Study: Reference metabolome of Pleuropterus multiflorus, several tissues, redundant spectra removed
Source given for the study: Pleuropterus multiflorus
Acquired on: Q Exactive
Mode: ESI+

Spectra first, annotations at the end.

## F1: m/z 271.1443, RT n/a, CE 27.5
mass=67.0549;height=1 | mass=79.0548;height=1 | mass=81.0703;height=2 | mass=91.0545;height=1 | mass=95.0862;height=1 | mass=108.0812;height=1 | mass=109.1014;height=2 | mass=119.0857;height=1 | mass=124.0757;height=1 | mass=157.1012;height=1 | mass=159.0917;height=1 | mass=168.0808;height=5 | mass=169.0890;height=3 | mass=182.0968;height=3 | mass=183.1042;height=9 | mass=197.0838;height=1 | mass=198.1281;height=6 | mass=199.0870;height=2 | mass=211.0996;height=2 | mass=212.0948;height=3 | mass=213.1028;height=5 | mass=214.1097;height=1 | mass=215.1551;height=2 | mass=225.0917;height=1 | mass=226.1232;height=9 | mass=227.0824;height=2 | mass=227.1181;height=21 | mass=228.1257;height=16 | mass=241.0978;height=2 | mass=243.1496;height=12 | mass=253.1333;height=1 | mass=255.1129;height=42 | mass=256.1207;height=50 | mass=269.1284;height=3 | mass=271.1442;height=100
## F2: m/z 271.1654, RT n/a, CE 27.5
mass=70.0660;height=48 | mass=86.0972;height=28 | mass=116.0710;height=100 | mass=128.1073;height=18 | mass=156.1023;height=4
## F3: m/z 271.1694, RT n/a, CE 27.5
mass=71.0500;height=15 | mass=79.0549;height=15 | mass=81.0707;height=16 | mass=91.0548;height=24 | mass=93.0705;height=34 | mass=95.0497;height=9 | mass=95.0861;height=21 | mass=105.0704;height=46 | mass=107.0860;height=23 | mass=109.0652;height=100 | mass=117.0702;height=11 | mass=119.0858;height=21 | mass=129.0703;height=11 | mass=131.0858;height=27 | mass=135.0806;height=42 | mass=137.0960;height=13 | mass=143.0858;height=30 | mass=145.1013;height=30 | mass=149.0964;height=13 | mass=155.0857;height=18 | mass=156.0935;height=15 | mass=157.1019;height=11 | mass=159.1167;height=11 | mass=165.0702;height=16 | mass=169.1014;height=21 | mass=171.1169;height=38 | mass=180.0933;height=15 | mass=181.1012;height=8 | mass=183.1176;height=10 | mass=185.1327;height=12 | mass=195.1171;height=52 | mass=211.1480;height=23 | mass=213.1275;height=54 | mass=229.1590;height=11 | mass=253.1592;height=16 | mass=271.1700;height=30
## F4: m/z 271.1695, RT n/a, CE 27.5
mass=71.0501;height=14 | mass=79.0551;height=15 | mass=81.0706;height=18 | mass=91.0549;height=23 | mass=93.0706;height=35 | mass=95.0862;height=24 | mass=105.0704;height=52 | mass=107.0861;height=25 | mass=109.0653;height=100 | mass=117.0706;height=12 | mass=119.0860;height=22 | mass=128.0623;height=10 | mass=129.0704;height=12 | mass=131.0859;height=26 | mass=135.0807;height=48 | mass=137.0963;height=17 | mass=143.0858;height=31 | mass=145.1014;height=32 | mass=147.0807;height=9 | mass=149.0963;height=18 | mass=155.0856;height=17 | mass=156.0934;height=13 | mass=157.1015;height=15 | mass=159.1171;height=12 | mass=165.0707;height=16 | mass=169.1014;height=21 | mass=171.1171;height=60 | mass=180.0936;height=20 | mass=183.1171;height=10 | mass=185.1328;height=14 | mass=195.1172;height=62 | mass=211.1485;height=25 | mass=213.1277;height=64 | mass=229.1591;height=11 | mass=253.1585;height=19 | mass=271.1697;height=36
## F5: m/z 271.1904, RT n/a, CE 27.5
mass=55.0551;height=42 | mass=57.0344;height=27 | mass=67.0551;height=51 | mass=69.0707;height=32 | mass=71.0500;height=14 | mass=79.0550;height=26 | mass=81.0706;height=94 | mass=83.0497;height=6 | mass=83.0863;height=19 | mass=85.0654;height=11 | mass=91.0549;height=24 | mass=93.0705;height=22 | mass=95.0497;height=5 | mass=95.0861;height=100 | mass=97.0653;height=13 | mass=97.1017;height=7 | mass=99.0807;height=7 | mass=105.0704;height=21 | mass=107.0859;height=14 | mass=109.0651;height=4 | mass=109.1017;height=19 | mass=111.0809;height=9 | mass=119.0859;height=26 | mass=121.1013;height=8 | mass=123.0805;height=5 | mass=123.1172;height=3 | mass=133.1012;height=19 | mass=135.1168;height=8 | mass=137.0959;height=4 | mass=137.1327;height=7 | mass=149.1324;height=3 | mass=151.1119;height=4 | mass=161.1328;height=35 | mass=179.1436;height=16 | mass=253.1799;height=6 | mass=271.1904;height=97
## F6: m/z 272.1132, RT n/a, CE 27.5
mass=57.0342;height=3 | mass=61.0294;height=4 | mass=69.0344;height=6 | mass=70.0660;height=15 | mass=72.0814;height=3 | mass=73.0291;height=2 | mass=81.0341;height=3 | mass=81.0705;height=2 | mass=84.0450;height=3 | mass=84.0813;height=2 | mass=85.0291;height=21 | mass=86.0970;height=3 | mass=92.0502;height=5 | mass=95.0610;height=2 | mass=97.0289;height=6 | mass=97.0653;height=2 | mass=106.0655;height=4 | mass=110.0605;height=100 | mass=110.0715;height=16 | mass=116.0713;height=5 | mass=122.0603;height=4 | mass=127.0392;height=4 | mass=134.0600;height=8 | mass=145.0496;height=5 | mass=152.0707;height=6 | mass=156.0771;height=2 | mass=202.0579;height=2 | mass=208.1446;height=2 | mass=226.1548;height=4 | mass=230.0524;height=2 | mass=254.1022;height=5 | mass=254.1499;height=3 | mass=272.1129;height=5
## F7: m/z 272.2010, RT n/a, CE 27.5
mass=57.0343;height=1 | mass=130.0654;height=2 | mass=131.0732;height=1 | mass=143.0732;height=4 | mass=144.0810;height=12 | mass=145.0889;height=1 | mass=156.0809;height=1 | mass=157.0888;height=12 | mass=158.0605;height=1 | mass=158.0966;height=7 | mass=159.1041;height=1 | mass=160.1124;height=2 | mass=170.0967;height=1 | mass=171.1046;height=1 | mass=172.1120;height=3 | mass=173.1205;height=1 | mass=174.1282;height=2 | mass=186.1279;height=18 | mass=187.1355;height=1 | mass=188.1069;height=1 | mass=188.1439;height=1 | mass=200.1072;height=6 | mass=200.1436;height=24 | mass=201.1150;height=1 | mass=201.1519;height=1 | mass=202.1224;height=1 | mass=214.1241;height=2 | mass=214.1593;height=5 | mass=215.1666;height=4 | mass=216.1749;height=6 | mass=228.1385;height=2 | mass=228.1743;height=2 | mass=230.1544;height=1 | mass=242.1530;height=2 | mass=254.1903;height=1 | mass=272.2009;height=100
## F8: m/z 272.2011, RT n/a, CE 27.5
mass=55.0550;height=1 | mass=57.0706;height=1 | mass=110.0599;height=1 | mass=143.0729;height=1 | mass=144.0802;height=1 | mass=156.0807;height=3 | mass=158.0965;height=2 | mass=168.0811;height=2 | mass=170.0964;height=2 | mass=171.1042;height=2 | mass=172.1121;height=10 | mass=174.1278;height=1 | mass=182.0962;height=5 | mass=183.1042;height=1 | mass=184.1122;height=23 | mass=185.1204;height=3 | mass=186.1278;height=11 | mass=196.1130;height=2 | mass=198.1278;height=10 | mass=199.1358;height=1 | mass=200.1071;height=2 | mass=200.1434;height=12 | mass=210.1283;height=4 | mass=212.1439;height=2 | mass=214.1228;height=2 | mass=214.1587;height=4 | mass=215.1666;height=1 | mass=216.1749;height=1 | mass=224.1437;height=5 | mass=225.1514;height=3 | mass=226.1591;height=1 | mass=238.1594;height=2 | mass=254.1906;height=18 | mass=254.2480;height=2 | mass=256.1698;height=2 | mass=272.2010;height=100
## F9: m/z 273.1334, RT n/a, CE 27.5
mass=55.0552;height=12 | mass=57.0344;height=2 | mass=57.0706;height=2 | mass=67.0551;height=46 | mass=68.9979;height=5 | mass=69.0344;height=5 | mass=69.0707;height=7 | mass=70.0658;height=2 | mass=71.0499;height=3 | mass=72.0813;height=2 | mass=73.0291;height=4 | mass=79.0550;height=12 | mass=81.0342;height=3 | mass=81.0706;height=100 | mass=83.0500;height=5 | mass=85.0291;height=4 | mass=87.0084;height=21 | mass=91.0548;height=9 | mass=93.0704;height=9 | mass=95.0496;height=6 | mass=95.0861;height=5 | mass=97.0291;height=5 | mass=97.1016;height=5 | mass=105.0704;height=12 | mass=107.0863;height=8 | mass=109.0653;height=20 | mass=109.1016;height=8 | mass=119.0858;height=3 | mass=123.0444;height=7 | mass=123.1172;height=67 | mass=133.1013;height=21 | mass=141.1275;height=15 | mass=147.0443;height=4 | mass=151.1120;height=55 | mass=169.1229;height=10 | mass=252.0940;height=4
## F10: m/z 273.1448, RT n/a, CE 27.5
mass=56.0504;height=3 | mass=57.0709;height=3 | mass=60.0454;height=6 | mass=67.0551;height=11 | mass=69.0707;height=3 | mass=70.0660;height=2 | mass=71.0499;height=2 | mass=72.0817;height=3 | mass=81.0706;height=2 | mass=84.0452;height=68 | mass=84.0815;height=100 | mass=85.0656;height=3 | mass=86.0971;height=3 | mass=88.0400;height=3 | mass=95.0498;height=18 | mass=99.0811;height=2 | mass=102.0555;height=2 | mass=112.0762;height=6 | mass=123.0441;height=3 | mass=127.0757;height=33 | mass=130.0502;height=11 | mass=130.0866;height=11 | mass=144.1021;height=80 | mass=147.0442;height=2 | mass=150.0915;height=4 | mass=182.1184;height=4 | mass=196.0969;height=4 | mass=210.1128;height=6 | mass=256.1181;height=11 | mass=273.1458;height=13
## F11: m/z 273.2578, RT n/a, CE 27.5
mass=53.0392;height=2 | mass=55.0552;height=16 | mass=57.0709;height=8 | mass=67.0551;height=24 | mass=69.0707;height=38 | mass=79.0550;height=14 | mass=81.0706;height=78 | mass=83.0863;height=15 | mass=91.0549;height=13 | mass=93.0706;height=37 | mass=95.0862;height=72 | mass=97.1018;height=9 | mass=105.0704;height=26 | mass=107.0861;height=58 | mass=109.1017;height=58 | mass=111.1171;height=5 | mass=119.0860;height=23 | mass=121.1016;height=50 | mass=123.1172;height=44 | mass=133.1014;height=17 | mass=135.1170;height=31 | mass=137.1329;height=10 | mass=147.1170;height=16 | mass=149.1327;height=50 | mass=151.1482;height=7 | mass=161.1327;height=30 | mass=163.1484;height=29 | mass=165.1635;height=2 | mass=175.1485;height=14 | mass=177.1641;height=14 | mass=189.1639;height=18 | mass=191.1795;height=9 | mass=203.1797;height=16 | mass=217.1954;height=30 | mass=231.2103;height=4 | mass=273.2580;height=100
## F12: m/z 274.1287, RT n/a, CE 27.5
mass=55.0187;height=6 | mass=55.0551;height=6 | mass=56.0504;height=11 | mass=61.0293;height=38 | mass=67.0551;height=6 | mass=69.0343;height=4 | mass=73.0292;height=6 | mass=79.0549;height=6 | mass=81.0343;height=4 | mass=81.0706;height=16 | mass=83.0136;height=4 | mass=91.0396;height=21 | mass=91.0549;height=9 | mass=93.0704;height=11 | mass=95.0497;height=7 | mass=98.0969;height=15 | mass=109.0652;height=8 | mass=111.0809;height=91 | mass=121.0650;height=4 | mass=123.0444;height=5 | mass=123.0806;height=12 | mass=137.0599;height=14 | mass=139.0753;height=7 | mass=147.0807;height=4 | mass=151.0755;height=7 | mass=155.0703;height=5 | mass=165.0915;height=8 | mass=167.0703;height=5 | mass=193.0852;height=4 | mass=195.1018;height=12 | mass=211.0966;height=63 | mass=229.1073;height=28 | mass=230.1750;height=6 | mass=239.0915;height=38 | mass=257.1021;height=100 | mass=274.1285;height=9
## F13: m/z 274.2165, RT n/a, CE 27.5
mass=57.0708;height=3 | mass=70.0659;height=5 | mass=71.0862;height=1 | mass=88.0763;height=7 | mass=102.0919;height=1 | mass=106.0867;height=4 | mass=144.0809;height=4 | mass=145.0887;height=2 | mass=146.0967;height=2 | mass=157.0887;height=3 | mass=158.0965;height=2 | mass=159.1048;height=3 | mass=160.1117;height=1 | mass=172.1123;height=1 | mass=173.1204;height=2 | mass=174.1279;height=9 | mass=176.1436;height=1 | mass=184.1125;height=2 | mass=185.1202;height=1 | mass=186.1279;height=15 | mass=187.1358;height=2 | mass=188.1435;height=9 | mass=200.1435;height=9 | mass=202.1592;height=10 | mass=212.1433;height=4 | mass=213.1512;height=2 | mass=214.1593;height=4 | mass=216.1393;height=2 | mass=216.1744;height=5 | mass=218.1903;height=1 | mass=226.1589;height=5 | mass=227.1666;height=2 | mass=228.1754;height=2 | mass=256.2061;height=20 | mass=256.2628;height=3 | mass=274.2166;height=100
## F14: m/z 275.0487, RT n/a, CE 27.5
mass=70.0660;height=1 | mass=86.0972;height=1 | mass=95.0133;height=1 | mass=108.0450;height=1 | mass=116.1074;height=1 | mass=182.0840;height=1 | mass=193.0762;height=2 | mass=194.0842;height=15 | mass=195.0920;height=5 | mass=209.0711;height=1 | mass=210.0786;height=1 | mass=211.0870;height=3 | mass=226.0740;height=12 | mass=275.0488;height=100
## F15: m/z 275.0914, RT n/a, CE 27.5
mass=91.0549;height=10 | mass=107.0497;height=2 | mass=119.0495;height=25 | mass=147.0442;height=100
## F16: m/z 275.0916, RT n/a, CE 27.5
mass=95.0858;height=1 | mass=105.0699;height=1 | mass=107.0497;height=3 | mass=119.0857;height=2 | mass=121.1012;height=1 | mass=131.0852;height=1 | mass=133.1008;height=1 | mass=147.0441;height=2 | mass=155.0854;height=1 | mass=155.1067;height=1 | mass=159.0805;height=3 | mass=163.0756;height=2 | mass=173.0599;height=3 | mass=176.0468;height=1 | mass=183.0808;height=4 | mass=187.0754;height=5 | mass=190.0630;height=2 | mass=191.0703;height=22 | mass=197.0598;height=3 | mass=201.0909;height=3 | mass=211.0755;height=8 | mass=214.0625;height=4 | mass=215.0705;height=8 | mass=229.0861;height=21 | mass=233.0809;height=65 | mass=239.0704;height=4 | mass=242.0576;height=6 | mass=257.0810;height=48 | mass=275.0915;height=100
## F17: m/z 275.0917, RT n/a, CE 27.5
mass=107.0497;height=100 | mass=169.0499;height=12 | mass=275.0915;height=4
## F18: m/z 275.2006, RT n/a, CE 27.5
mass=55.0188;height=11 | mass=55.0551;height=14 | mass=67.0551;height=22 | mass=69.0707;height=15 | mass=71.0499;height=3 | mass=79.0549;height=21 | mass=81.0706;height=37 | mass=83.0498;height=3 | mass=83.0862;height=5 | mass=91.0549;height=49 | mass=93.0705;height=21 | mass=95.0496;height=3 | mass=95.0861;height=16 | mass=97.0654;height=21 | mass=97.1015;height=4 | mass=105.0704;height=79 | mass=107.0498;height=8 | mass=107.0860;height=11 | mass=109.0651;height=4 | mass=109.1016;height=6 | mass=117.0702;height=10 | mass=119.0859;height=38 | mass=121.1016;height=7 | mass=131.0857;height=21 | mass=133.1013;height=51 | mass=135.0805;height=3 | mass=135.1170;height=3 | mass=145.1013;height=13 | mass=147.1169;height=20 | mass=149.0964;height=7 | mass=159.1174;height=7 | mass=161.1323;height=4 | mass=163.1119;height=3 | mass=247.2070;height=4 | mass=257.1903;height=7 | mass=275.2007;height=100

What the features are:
F1 (271.1443): Likely formula C16H18N2O2 ([M+H]+, ion C16H19N2O2+).
Peaks: 271.1442 C16H19N2O2+ (precursor); 256.1207 C15H16N2O2+•; 255.1129 C15H15N2O2+ (CH4 lost); 243.1496 C15H19N2O+ (CO lost); 228.1257 C14H16N2O+•; 227.1181 C14H15N2O+ (C2H4O lost); 226.1232 C15H16NO+ (CH3NO lost); 215.1551 C14H19N2+ (C2O2 lost); 213.1028 C13H13N2O+ (C3H6O lost); 199.0870 C12H11N2O+ (C4H8O lost); 198.1281 C14H16N+ (C2H3NO2 lost); 183.1042 C13H13N+•; 182.0968 C13H12N+ (C3H7NO2 lost); 168.0808 C12H10N+; 81.0703 C6H9+
F2 (271.1654): Likely formula C13H22N2O4 ([M+H]+, ion C13H23N2O4+).
Peaks: 128.1073 C7H14NO+; 116.0710 C5H10NO2+; 86.0972 C5H12N+; 70.0660 C4H8N+
Possible structures for C13H22N2O4 [M+H]+ (probability): CC(=O)NC(CC(C)C)C(=O)N1CCCC1C(=O)O (0.10); CCC(C)C(NC(C)=O)C(=O)N1CCCC1C(=O)O (in silico) (0.07); not listed (0.83)
F3 (271.1694): Composition C18H23O2+; not identified further.
Peaks: 271.1700 C18H23O2+ (precursor); 253.1592 C18H21O+ (H2O lost); 229.1590 C16H21O+ (C2H2O lost); 213.1275 C15H17O+ (C3H6O lost); 211.1480 C16H19+ (C2H4O2 lost); 195.1171 C15H15+ (C3H8O2 lost); 185.1327 C14H17+ (C4H6O2 lost); 183.1176 C14H15+ (C4H8O2 lost); 181.1012 C14H13+ (C4H10O2 lost); 180.0933 C14H12+•; 171.1169 C13H15+; 169.1014 C13H13+; 159.1167 C12H15+; 157.1019 C12H13+; 156.0935 C12H12+•; 155.0857 C12H11+; 149.0964 C10H13O+; 145.1013 C11H13+; 143.0858 C11H11+; 137.0960 C9H13O+; 135.0806 C9H11O+; 131.0858 C10H11+; 129.0703 C10H9+; 119.0858 C9H11+; 117.0702 C9H9+; 109.0652 C7H9O+; 107.0860 C8H11+; 105.0704 C8H9+; 95.0861 C7H11+; 95.0497 C6H7O+; 93.0705 C7H9+; 91.0548 C7H7+; 81.0707 C6H9+; 79.0549 C6H7+; 71.0500 C4H7O+
Possible structures for C18H22O2 [M+H]+ (probability): 6,11-dimethylhexadeca-3,5,7,9,11,13-hexaene-2,15-dione, CC(=O)C=CC=C(C)C=CC=CC(C)=CC=CC(C)=O (0.29); octadeca-3,15-dien-8,10-diyne-2,17-dione, CC(=O)C=CCCCC#CC#CCCCC=CC(C)=O (0.11); not listed (0.60)
F4 (271.1695): Composition C18H23O2+; not identified further.
Peaks: 271.1697 C18H23O2+ (precursor); 253.1585 C18H21O+ (H2O lost); 229.1591 C16H21O+ (C2H2O lost); 213.1277 C15H17O+ (C3H6O lost); 211.1485 C16H19+ (C2H4O2 lost); 195.1172 C15H15+ (C3H8O2 lost); 185.1328 C14H17+ (C4H6O2 lost); 183.1171 C14H15+ (C4H8O2 lost); 180.0936 C14H12+•; 171.1171 C13H15+; 169.1014 C13H13+; 159.1171 C12H15+; 157.1015 C12H13+; 156.0934 C12H12+•; 155.0856 C12H11+; 149.0963 C10H13O+; 147.0807 C10H11O+; 145.1014 C11H13+; 143.0858 C11H11+; 137.0963 C9H13O+; 135.0807 C9H11O+; 131.0859 C10H11+; 129.0704 C10H9+; 128.0623 C10H8+•; 119.0860 C9H11+; 117.0706 C9H9+; 109.0653 C7H9O+; 107.0861 C8H11+; 105.0704 C8H9+; 95.0862 C7H11+; 93.0706 C7H9+; 91.0549 C7H7+; 81.0706 C6H9+; 79.0551 C6H7+; 71.0501 C4H7O+
Possible structures for C18H22O2 [M+H]+ (probability): 6,11-dimethylhexadeca-3,5,7,9,11,13-hexaene-2,15-dione, CC(=O)C=CC=C(C)C=CC=CC(C)=CC=CC(C)=O (0.29); octadeca-3,15-dien-8,10-diyne-2,17-dione, CC(=O)C=CCCCC#CC#CCCCC=CC(C)=O (0.11); not listed (0.60)
F5 (271.1904): Composition C15H27O4+; not identified further.
Peaks: 271.1904 C15H27O4+ (precursor); 253.1799 C15H25O3+ (H2O lost); 179.1436 C12H19O+ (C3H8O3 lost); 161.1328 C12H17+; 137.1327 C10H17+; 137.0959 C9H13O+; 135.1168 C10H15+; 133.1012 C10H13+; 123.0805 C8H11O+; 121.1013 C9H13+; 119.0859 C9H11+; 111.0809 C7H11O+; 109.1017 C8H13+; 109.0651 C7H9O+; 107.0859 C8H11+; 105.0704 C8H9+; 99.0807 C6H11O+; 97.1017 C7H13+; 97.0653 C6H9O+; 95.0861 C7H11+; 95.0497 C6H7O+; 93.0705 C7H9+; 91.0549 C7H7+; 85.0654 C5H9O+; 83.0863 C6H11+; 83.0497 C5H7O+; 81.0706 C6H9+; 79.0550 C6H7+; 71.0500 C4H7O+; 69.0707 C5H9+; 67.0551 C5H7+; 57.0344 C3H5O+; 55.0551 C4H7+
F6 (272.1132): Likely formula C12H17NO6 ([M+H]+, ion C12H18NO6+).
Peaks: 272.1129 C12H18NO6+ (precursor); 254.1022 C12H16NO5+ (H2O lost); 152.0707 C8H10NO2+; 145.0496 C6H9O4+; 134.0600 C8H8NO+; 127.0392 C6H7O3+; 116.0713 C5H10NO2+; 110.0605 C6H8NO+; 97.0289 C5H5O2+; 92.0502 C6H6N+; 85.0291 C4H5O2+; 70.0660 C4H8N+; 69.0344 C4H5O+; 61.0294 C2H5O2+
Possible structures for C12H17NO6 [M+H]+ (probability): P-aminophenyl-alpha-galactopyranoside, Nc1ccc(OC2OC(CO)C(O)C(O)C2O)cc1 (0.11); not listed (0.89)
F7 (272.2010): Likely formula C18H25NO ([M+H]+, ion C18H26NO+).
Peaks: 272.2009 C18H26NO+ (precursor); 254.1903 C18H24N+ (H2O lost); 230.1544 C15H20NO+ (C3H6 lost); 228.1743 C16H22N+ (C2H4O lost); 228.1385 C15H18NO+ (C3H8 lost); 216.1749 C15H22N+ (C3H4O lost); 215.1666 C15H21N+•; 214.1593 C15H20N+ (C3H6O lost); 202.1224 C13H16NO+ (C5H10 lost); 200.1436 C14H18N+ (C4H8O lost); 200.1072 C13H14NO+ (C5H12 lost); 188.1439 C13H18N+ (C5H8O lost); 188.1069 C12H14NO+ (C6H12 lost); 186.1279 C13H16N+ (C5H10O lost); 174.1282 C12H16N+ (C6H10O lost); 172.1120 C12H14N+; 170.0967 C12H12N+; 160.1124 C11H14N+; 158.0966 C11H12N+; 157.0888 C11H11N+•; 156.0809 C11H10N+; 144.0810 C10H10N+; 143.0732 C10H9N+•; 130.0654 C9H8N+
F8 (272.2011): Composition C18H26NO+; not identified further.
Peaks: 272.2010 C18H26NO+ (precursor); 256.1698 C17H22NO+ (CH4 lost); 254.1906 C18H24N+ (H2O lost); 238.1594 C17H20N+ (CH6O lost); 226.1591 C16H20N+ (C2H6O lost); 225.1514 C16H19N+•; 224.1437 C16H18N+ (C2H8O lost); 216.1749 C15H22N+ (C3H4O lost); 214.1587 C15H20N+ (C3H6O lost); 214.1228 C14H16NO+ (C4H10 lost); 212.1439 C15H18N+ (C3H8O lost); 210.1283 C15H16N+ (C3H10O lost); 200.1434 C14H18N+ (C4H8O lost); 200.1071 C13H14NO+ (C5H12 lost); 198.1278 C14H16N+ (C4H10O lost); 186.1278 C13H16N+ (C5H10O lost); 185.1204 C13H15N+•; 184.1122 C13H14N+ (C5H12O lost); 174.1278 C12H16N+ (C6H10O lost); 172.1121 C12H14N+; 170.0964 C12H12N+; 158.0965 C11H12N+; 156.0807 C11H10N+; 144.0802 C10H10N+; 57.0706 C4H9+
F9 (273.1334): Composition C13H21O6+; not identified further.
Peaks: 169.1229 C10H17O2+; 151.1120 C10H15O+; 141.1275 C9H17O+; 133.1013 C10H13+; 123.1172 C9H15+; 123.0444 C7H7O2+; 109.1016 C8H13+; 109.0653 C7H9O+; 107.0863 C8H11+; 105.0704 C8H9+; 97.1016 C7H13+; 97.0291 C5H5O2+; 95.0861 C7H11+; 95.0496 C6H7O+; 93.0704 C7H9+; 91.0548 C7H7+; 87.0084 C3H3O3+; 85.0291 C4H5O2+; 83.0500 C5H7O+; 81.0706 C6H9+; 79.0550 C6H7+; 69.0707 C5H9+; 69.0344 C4H5O+; 68.9979 C3HO2+; 67.0551 C5H7+; 55.0552 C4H7+
F10 (273.1448): Likely formula C12H20N2O5 ([M+H]+, ion C12H21N2O5+).
Peaks: 273.1458 C12H21N2O5+ (precursor); 256.1181 C12H18NO5+ (NH3 lost); 210.1128 C11H16NO3+ (CH5NO2 lost); 144.1021 C7H14NO2+; 130.0866 C6H12NO2+; 130.0502 C5H8NO3+; 127.0757 C7H11O2+; 112.0762 C6H10NO+; 95.0498 C6H7O+; 84.0815 C5H10N+; 84.0452 C4H6NO+; 67.0551 C5H7+; 60.0454 C2H6NO+
F11 (273.2578): Composition C20H33+; not identified further.
Peaks: 273.2580 C20H33+ (precursor); 231.2103 C17H27+ (C3H6 lost); 217.1954 C16H25+ (C4H8 lost); 203.1797 C15H23+ (C5H10 lost); 191.1795 C14H23+ (C6H10 lost); 189.1639 C14H21+ (C6H12 lost); 177.1641 C13H21+ (C7H12 lost); 175.1485 C13H19+ (C7H14 lost); 163.1484 C12H19+; 161.1327 C12H17+; 151.1482 C11H19+; 149.1327 C11H17+; 147.1170 C11H15+; 137.1329 C10H17+; 135.1170 C10H15+; 133.1014 C10H13+; 123.1172 C9H15+; 121.1016 C9H13+; 119.0860 C9H11+; 111.1171 C8H15+; 109.1017 C8H13+; 107.0861 C8H11+; 105.0704 C8H9+; 97.1018 C7H13+; 95.0862 C7H11+; 93.0706 C7H9+; 91.0549 C7H7+; 83.0863 C6H11+; 81.0706 C6H9+; 79.0550 C6H7+; 69.0707 C5H9+; 67.0551 C5H7+; 57.0709 C4H9+; 55.0552 C4H7+
F12 (274.1287): Composition C12H20NO6+; not identified further.
Peaks: 274.1285 C12H20NO6+ (precursor); 257.1021 C12H17O6+ (NH3 lost); 239.0915 C12H15O5+ (H2O + NH3 lost); 229.1073 C11H17O5+ (CH3NO lost); 211.0966 C11H15O4+ (CH5NO2 lost); 195.1018 C11H15O3+ (CH5NO3 lost); 167.0703 C9H11O3+; 165.0915 C10H13O2+; 155.0703 C8H11O3+; 151.0755 C9H11O2+; 139.0753 C8H11O2+; 137.0599 C8H9O2+; 123.0806 C8H11O+; 123.0444 C7H7O2+; 111.0809 C7H11O+; 109.0652 C7H9O+; 95.0497 C6H7O+; 93.0704 C7H9+; 91.0549 C7H7+; 91.0396 C3H7O3+; 81.0706 C6H9+; 81.0343 C5H5O+; 79.0549 C6H7+; 73.0292 C3H5O2+; 67.0551 C5H7+; 61.0293 C2H5O2+; 55.0551 C4H7+; 55.0187 C3H3O+
F13 (274.2165): Composition C18H28NO+; not identified further.
Peaks: 274.2166 C18H28NO+ (precursor); 256.2061 C18H26N+ (H2O lost); 228.1754 C16H22N+ (C2H6O lost); 227.1666 C16H21N+•; 226.1589 C16H20N+ (C2H8O lost); 218.1903 C15H24N+ (C3H4O lost); 216.1744 C15H22N+ (C3H6O lost); 216.1393 C14H18NO+ (C4H10 lost); 214.1593 C15H20N+ (C3H8O lost); 212.1433 C15H18N+ (C3H10O lost); 202.1592 C14H20N+ (C4H8O lost); 200.1435 C14H18N+ (C4H10O lost); 188.1435 C13H18N+ (C5H10O lost); 186.1279 C13H16N+ (C5H12O lost); 176.1436 C12H18N+ (C6H10O lost); 174.1279 C12H16N+; 172.1123 C12H14N+; 160.1117 C11H14N+; 159.1048 C11H13N+•; 158.0965 C11H12N+; 157.0887 C11H11N+•; 146.0967 C10H12N+; 144.0809 C10H10N+; 102.0919 C5H12NO+; 88.0763 C4H10NO+; 71.0862 C5H11+; 70.0659 C4H8N+; 57.0708 C4H9+
F14 (275.0487): [M+H]+, C13H10N2O3S, O=S(=O)(O)c1ccc2[nH]c(-c3ccccc3)nc2c1, Ensulizole [level 2].
Peaks: 275.0488 C13H11N2O3S+ (precursor); 226.0740 C13H10N2O2+•; 211.0870 C13H11N2O+ (O2S lost); 195.0920 C13H11N2+ (*c1ccc2[nH]c(-c3ccccc3)nc2c1); 194.0842 C13H10N2+•; 193.0762 C13H9N2+ (*c1ccc2[nH]c(-c3ccccc3)nc2c1); 108.0450 C6H6NO+
F15 (275.0914): Composition C15H15O5+; not identified further.
Peaks: 147.0442 C9H7O2+; 119.0495 C8H7O+; 91.0549 C7H7+
F16 (275.0916): Likely formula C15H14O5 ([M+H]+, ion C15H15O5+).
Peaks: 275.0915 C15H15O5+ (precursor); 257.0810 C15H13O4+ (H2O lost); 239.0704 C15H11O3+ (2 H2O lost); 233.0809 C13H13O4+ (C2H2O lost); 229.0861 C14H13O3+ (CH2O2 lost); 215.0705 C13H11O3+ (C2H4O2 lost); 211.0755 C14H11O2+ (CH2O2 + H2O lost); 201.0909 C13H13O2+ (C2H2O3 lost); 197.0598 C13H9O2+ (C2H6O3 lost); 191.0703 C11H11O3+ (C4H4O2 lost); 187.0754 C12H11O2+ (C3H4O3 lost); 183.0808 C13H11O+ (C2H4O4 lost); 173.0599 C11H9O2+; 159.0805 C11H11O+; 107.0497 C7H7O+
Possible structures for C15H14O5 [M+H]+ (probability): atrochrysone, CC1(O)CC(=O)c2c(cc3cc(O)cc(O)c3c2O)C1 (0.08); 3,6,9-trihydroxy-3,7-dimethyl-2H-benzo[f]chromen-1-one, Cc1cc(O)cc2c3c(cc(O)c12)OC(C)(O)CC3=O (0.07); not listed (0.85)
F17 (275.0917): C15H14O5, seen as [M+H]+; assigned to phloretin, O=C(CCc1ccc(O)cc1)c1c(O)cc(O)cc1O.
Peaks: 275.0915 C15H15O5+ (precursor); 169.0499 C8H9O4+ (*CC(=O)c1c(O)cc(O)cc1O); 107.0497 C7H7O+ hydroxybenzyl
Possible structures for C15H14O5 [M+H]+ (probability): phloretin, O=C(CCc1ccc(O)cc1)c1c(O)cc(O)cc1O (0.93); not listed (0.07)
F18 (275.2006): Composition C18H27O2+; not identified further.
Peaks: 275.2007 C18H27O2+ (precursor); 257.1903 C18H25O+ (H2O lost); 247.2070 C17H27O+ (CO lost); 161.1323 C12H17+; 159.1174 C12H15+; 149.0964 C10H13O+; 147.1169 C11H15+; 145.1013 C11H13+; 135.1170 C10H15+; 133.1013 C10H13+; 131.0857 C10H11+; 121.1016 C9H13+; 119.0859 C9H11+; 117.0702 C9H9+; 109.1016 C8H13+; 109.0651 C7H9O+; 107.0860 C8H11+; 107.0498 C7H7O+; 105.0704 C8H9+; 97.1015 C7H13+; 97.0654 C6H9O+; 95.0861 C7H11+; 93.0705 C7H9+; 91.0549 C7H7+; 83.0862 C6H11+; 83.0498 C5H7O+; 81.0706 C6H9+; 79.0549 C6H7+; 69.0707 C5H9+; 67.0551 C5H7+; 55.0551 C4H7+; 55.0188 C3H3O+
